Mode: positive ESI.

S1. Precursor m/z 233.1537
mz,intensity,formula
217.1588,303,
217.0861,215,
199.1483,121,
189.1639,163,C14H21+
161.0962,130,C11H13O+
159.1169,132,C12H15+
147.1169,130,C11H15+
133.1013,146,C10H13+
125.0962,160,C8H13O+
121.1013,116,
119.0856,162,C9H11+
109.1013,859,C8H13+
107.0856,999,C8H11+
105.0700,114,C8H9+
95.0856,171,C7H11+
93.0700,127,C7H9+
81.0700,214,C6H9+
67.0544,239,C5H7+
ID: The ion is C15H21O2+. Elutes at 240 s.

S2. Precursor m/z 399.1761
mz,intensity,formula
399.1774,999,C18H27N2O8+ (precursor)
355.1503,66,C16H23N2O7+
353.1721,32,C17H25N2O6+
339.1555,69,C16H23N2O6+
337.1618,47,
329.1346,104,C14H21N2O7+
277.1072,31,C15H17O5+
254.1025,116,C12H16NO5+
238.0710,29,C11H12NO5+
212.0557,26,C9H10NO5+
198.1125,26,C10H16NO3+
182.0805,25,C9H12NO3+
178.0500,114,C9H8NO3+
150.0552,32,C8H8NO2+
144.1019,23,C7H14NO2+
138.0551,24,C7H8NO2+
111.0442,39,C6H7O2+
72.0809,31,C4H10N+
ID: Tentative composition C18H27N2O8+. Elutes at 240 s.

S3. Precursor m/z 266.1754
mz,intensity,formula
266.1752,262,C15H24NO3+ (precursor)
238.1803,159,C14H24NO2+
170.1176,200,C9H16NO2+
167.1431,258,C11H19O+
152.1070,229,C9H14NO+
142.0864,185,C7H12NO2+
140.0707,41,C7H10NO2+
125.0962,303,C8H13O+
114.0914,87,C6H12NO+
98.1045,39,
97.1012,999,C7H13+
95.0856,59,C7H11+
69.0700,141,C5H9+
55.0546,206,C4H7+
ID: The ion is C15H24NO3+. Elutes at 242 s.

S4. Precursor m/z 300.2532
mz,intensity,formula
255.1958,95,C15H27O3+
237.1850,566,C15H25O2+
219.1745,604,C15H23O+
167.1431,116,C11H19O+
149.1326,361,C11H17+
147.1169,206,C11H15+
145.1012,81,C11H13+
142.0863,84,C7H12NO2+
127.1118,134,C8H15O+
125.0962,72,C8H13O+
109.1012,175,C8H13+
99.0804,95,C6H11O+
97.1013,391,C7H13+
90.0550,999,C3H8NO2+
88.0394,247,C3H6NO2+
71.0492,313,C4H7O+
57.0702,145,C4H9+
55.0546,76,C4H7+
ID: Precursor ion composition C17H34NO3+; no structure assigned. Elutes at 242 s.

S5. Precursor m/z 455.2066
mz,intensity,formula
455.2071,167,C26H31O7+ (precursor)
438.1991,123,
437.1959,778,C26H29O6+
365.2115,180,C24H29O3+
349.1796,161,C23H25O3+
277.1070,135,C15H17O5+
231.1014,113,C14H15O3+
219.1013,117,C13H15O3+
203.1067,100,C13H15O2+
174.0676,290,C11H10O2+•
173.0599,211,C11H9O2+
161.0962,999,C11H13O+
145.0649,91,C10H9O+
133.1013,399,C10H13+
119.0856,128,C9H11+
119.0492,100,C8H7O+
105.0700,137,C8H9+
91.0543,170,C7H7+
ID: The ion is C26H31O7+. Elutes at 243 s.

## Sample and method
Organism: Alternaria
Acquired on: Q Exactive
This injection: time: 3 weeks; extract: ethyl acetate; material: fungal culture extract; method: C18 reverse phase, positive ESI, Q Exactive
Dataset: Chemical and Genetic Fungal Diversity
Tags: LCMS, ALTERNARIA
Repository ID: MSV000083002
